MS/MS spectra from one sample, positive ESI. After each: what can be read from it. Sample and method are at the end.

{"title": "S1", "selectedIonMz": 173.0922, "z": "1+", "mz": [67.0547,69.0703,70.0655,84.0810,95.0493,112.0758,113.0597,113.0710,127.0755,130.0865], "abundance": [90,298,65,105,50,999,46,59,27,97], "annotation": ["C5H7+","C5H9+","C4H8N+","C5H10N+ loss of C2H3NO3","C6H7O+ loss of CH6N2O2","C6H10NO+ loss of CH3NO2","C6H9O2+ loss of CH4N2O","C5H9N2O+ loss of C2H4O2","","C6H12NO2+ loss of HNCO"]}
ID: Likely formula C7H12N2O3 ([M+H]+, ion C7H13N2O3+). (p = 0.73). RT 0.4 min.

{"title": "S2", "selectedIonMz": 276.1443, "z": "1+", "mz": [60.0448,70.0291,88.0394,105.9297,116.0344,132.0659,162.0398,171.2062,230.1390,276.1422], "abundance": [48,119,44,40,999,63,539,43,45,51], "annotation": ["C2H6NO+","C3H4NO+","C3H6NO2+","","C4H6NO3+","C5H10NO3+","C5H8NO5+","","C11H20NO4+ loss of CH2O2","C12H22NO6+ (precursor)"]}
ID: Likely formula C12H21NO6 ([M+H]+, ion C12H22NO6+). Likely class: Carboxylic acids and derivatives. (p = 0.91). RT 1.5 min.

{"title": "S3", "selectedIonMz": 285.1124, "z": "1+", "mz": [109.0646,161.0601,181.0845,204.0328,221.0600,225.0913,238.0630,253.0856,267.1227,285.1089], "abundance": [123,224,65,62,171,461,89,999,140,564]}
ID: Not annotated. RT 2.0 min.

{"title": "S4", "selectedIonMz": 257.0999, "z": "1+", "mz": [95.0492,99.0441,123.0802,125.0960,133.0647,137.0603,165.0912,179.0712,239.1263,257.0997], "abundance": [57,117,48,48,87,164,55,64,49,999], "annotation": ["C6H7O+","C5H7O2+","C8H11O+","C8H13O+","C9H9O+","C8H9O2+","C10H13O2+ loss of H5NaO4","C10H11O3+ loss of H7NaO3","","C10H18NaO6+ (precursor)"]}
ID: Likely formula C10H18O6 ([M+Na]+, ion C10H18NaO6+). Likely class: Hydroxy acids and derivatives. Another ion of the same compound would help confirm this. (p = 0.90). RT 2.1 min.

{"title": "S5", "selectedIonMz": 278.1612, "z": "1+", "mz": [61.0291,71.0496,99.0444,136.0618,218.1818,260.1508,278.1621], "abundance": [53,56,335,204,61,109,999], "annotation": ["C2H5O2+","C4H7O+","C5H7O2+","C5H6N5+","","C13H18N5O+ loss of H2O","C13H20N5O2+ (precursor)"]}
ID: Formula only (level 4): C13H19N5O2, [M+H]+. RT 2.2 min.

{"title": "S6", "selectedIonMz": 181.0496, "z": "1+", "mz": [65.0391,95.0491,105.0337,121.1012,123.0442,123.0805,153.0551,163.0755,171.0654,181.0498], "abundance": [74,78,172,87,67,100,72,78,169,999], "annotation": ["C5H5+","C6H7O+ loss of C3H2O3","C7H5O+ loss of C2H4O3","","C7H7O2+ loss of C2H2O2","","C8H9O3+ loss of CO","","","C9H9O4+ (precursor)"]}
ID: Composition C9H9O4+; not identified further. Possibly formed in the source. (p = 1.00). RT 3.3 min.

{"title": "S7", "selectedIonMz": 227.1280, "z": "1+", "mz": [81.0701,93.0700,95.0856,107.0857,121.1013,135.1169,145.1013,163.1120,181.1225,227.1281], "abundance": [110,196,281,187,148,634,328,999,170,916], "annotation": ["C6H9+","C7H9+","C7H11+","C8H11+","C9H13+","C10H15+ loss of C2H4O4","C11H13+ loss of CH6O4","C11H15O+ loss of CH2O2 + H2O","C11H17O2+ loss of CH2O2","C12H19O4+ (precursor)"]}
ID: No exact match. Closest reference: Dodecanedioic acid, O=C(O)CCCCCCCCCCC(=O)O ([M+H]+ 231.1591), shifted by -4.0313 (-H4). So [M+H]+ of C12H18O4. The scaffold is a hypothesis. RT 3.5 min.

{"title": "S8", "selectedIonMz": 283.1695, "z": "1+", "mz": [93.0699,95.0856,99.0443,107.0492,109.0651,111.0806,123.0803,125.0963,133.0651,147.0807], "abundance": [72,112,145,999,86,92,87,80,76,73], "annotation": ["C7H9+","C7H11+","C5H7O2+","C7H7O+","C7H9O+","C7H11O+","C8H11O+","C8H13O+","C9H9O+","C10H11O+"]}
ID: Composition C19H23O2+; not identified further. (p = 0.99). RT 4.1 min.
Possible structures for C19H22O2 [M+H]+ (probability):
1-(4-hydroxyphenyl)-7-phenylheptan-3-one, O=C(CCCCc1ccccc1)CCc1ccc(O)cc1, p=0.23
not listed, p=0.77

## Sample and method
Sample origin: Homo sapiens
Acquired on: Q Exactive
Material: skin swab
Study: Pharm vs Control Skin study
Tags: Skin, Metabolomics, Drugs
Accession: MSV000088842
